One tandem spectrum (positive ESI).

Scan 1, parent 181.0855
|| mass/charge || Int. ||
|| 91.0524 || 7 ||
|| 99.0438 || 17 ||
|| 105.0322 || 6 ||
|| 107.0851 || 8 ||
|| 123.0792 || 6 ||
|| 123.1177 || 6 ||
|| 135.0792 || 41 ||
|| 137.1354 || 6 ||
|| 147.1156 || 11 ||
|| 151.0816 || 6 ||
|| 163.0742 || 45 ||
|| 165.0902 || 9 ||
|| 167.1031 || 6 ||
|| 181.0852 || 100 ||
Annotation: Fragment formulas: 163.0742 C10H11O2+, 135.0792 C9H11O+, 123.0792 C8H11O+, 107.0851 C8H11+, 105.0322 C7H5O+, 99.0438 C5H7O2+. The ion is C10H13O3+. Confidence 1.00. Retention time: 3.8 min.

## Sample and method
Species: Homo sapiens
MS platform: maXis
Preparation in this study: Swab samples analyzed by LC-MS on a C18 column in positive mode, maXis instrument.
Material: skin swab, hand
Method: C18 column, positive mode, maXis
Data set: Surferbiome London
Keywords: surferbiome, american gut
Repository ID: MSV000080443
